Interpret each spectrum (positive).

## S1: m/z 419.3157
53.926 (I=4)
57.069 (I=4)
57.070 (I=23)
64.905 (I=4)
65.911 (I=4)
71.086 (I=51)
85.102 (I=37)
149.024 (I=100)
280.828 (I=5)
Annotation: Ion C26H43O4+; neutral C26H42O4, RDBE 6; structure open. Retention 303 s. Energy setting: 35.

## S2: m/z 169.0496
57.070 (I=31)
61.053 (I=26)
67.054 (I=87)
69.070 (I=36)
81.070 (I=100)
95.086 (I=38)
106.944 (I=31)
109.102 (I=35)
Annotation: Peaks explained: 81.070 C6H9+, 69.070 C5H9+, 67.054 C5H7+. The ion is C8H9O4+. Retention 303 s. Energy setting: 35.
Ranked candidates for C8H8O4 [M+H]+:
Methyl 2,5-dihydroxybenzoate, COC(=O)c1cc(O)ccc1O 10%
not listed 90%

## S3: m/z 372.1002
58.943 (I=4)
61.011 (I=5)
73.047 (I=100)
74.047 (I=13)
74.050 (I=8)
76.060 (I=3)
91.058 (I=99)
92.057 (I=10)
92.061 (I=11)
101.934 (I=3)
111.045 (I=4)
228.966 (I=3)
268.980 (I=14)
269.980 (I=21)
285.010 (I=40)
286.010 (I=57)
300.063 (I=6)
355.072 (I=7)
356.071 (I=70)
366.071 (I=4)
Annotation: No annotation. Retention 304 s. Energy setting: 35.

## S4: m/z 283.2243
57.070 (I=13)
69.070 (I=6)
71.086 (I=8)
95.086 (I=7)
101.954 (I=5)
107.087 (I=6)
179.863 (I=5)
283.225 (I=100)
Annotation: Ion C15H32NaO3+, likely [M+Na]+ of C15H32O3; structure open. Likely class: Organooxygen compounds. Another ion of the same compound would help confirm this. Retention 304 s. Energy setting: 35.

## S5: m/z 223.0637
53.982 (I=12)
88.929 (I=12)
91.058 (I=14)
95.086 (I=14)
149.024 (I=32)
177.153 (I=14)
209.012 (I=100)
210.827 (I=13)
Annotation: Not annotated. Retention 305 s. Energy setting: 35.

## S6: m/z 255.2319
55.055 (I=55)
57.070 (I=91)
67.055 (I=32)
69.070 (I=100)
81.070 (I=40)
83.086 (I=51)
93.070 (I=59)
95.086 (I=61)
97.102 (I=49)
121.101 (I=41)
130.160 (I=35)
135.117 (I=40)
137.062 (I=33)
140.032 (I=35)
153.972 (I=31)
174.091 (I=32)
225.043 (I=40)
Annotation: Assigned ions: 95.086 C7H11+, 93.070 C7H9+, 83.086 C6H11+, 69.070 C5H9+, 57.070 C4H9+, 55.055 C4H7+. The ion is C16H31O2+. Retention 305 s. Energy setting: 35.

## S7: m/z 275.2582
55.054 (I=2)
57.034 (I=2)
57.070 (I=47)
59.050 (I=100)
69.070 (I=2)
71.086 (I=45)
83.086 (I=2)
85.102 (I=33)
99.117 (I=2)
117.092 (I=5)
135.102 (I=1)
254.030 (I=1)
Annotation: Peaks explained: 117.092 C6H13O2+, 85.102 C6H13+, 71.086 C5H11+, 59.050 C3H7O+, 57.070 C4H9+. Ion C16H35O3+, likely [M+H]+ of C16H34O3; structure open. Retention 306 s. Energy setting: 35.
Ranked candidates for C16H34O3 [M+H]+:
1-(1-decoxypropan-2-yloxy)propan-2-ol, CCCCCCCCCCOCC(C)OCC(C)O 11%
CC(C)CCCC(C)CCOCC(C)OCC(C)O (in silico) 8%
not listed 81%

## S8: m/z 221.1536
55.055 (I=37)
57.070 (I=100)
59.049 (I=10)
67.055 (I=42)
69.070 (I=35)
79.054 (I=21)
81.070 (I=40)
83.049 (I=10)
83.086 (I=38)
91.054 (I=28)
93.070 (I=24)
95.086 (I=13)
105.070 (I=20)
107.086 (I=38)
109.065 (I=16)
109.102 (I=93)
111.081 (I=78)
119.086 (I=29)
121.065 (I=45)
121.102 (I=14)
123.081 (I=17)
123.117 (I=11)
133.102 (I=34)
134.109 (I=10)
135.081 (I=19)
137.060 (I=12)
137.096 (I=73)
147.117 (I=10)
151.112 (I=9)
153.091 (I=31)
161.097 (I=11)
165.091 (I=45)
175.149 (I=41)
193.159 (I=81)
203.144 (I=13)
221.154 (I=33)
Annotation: The ion is C14H21O2+. Retention 306 s. Energy setting: 35.

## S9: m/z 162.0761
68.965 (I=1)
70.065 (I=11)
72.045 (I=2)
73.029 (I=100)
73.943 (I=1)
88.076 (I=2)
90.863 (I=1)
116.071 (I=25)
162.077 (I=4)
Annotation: The ion is C6H12NO4+. Retention 306 s. Energy setting: 35.

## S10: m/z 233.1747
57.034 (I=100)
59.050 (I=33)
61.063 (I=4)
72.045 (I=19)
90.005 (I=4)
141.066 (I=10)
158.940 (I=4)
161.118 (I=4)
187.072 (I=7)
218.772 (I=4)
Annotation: Peaks explained: 59.050 C3H7O+, 57.034 C3H5O+. The ion is C12H25O4+. Retention 306 s. Energy setting: 35.

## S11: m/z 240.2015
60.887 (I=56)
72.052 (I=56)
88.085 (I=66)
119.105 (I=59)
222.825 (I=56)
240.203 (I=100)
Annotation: Not annotated. Retention 306 s. Energy setting: 35.

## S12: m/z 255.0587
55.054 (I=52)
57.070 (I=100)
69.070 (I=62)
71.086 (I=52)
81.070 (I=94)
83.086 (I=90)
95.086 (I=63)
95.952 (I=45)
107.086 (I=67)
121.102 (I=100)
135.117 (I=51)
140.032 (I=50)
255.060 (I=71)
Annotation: The ion is C8H12N2NaO6+. Likely class: Carboxylic acids and derivatives. Another ion of the same compound would help confirm this. Retention 306 s. Energy setting: 35.

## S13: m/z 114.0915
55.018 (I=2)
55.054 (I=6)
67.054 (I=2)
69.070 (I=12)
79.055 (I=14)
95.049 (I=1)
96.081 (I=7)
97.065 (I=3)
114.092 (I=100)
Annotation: The ion is C6H12NO+. Retention 308 s. Energy setting: 35.

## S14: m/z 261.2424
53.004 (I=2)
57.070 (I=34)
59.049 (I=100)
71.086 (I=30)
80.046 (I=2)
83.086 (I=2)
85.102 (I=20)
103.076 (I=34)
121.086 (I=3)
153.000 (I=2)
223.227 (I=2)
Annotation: Ion C15H33O3+, likely [M+H]+ of C15H32O3; structure open. Likely class: Organooxygen compounds. Retention 308 s. Energy setting: 35.
Ranked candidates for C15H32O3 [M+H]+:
1-[2-(2-methoxyethoxy)ethoxy]decane, CCCCCCCCCCOCCOCCOC 45%
not listed 55%

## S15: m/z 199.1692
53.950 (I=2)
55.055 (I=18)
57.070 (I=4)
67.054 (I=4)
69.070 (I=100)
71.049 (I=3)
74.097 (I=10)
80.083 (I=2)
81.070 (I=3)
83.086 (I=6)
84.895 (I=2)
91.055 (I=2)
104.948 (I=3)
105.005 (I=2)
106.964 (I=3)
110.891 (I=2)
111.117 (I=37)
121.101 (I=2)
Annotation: The ion is C12H23O2+. Retention 308 s. Energy setting: 35.

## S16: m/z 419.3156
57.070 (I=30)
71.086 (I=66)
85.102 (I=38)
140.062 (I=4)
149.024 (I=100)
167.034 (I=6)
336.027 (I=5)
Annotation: Level 4: C26H42O4 | [M+H]+. Retention 308 s. Energy setting: 35.

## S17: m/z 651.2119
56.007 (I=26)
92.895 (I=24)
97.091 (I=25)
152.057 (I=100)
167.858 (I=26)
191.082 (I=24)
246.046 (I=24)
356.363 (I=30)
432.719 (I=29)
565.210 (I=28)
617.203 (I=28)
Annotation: Unknown. Retention 310 s. Energy setting: 35.

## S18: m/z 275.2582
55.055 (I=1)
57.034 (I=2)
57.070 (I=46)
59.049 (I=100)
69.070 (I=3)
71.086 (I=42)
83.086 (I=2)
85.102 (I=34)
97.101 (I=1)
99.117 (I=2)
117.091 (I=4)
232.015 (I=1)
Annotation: Ion C16H35O3+, likely [M+H]+ of C16H34O3; structure open. Retention 311 s. Energy setting: 35.
Ranked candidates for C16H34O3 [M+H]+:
1-(1-decoxypropan-2-yloxy)propan-2-ol, CCCCCCCCCCOCC(C)OCC(C)O 11%
CC(C)CCCC(C)CCOCC(C)OCC(C)O (in silico) 8%
not listed 81%

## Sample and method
Species: Vibrio cholerae
Instrument: Thermo Fusion Orbitrap
Run details: strain: N16961 background; material: bacterial cells; method: rp pos; sample source: Bacterial origin; factor: mutanat
Project: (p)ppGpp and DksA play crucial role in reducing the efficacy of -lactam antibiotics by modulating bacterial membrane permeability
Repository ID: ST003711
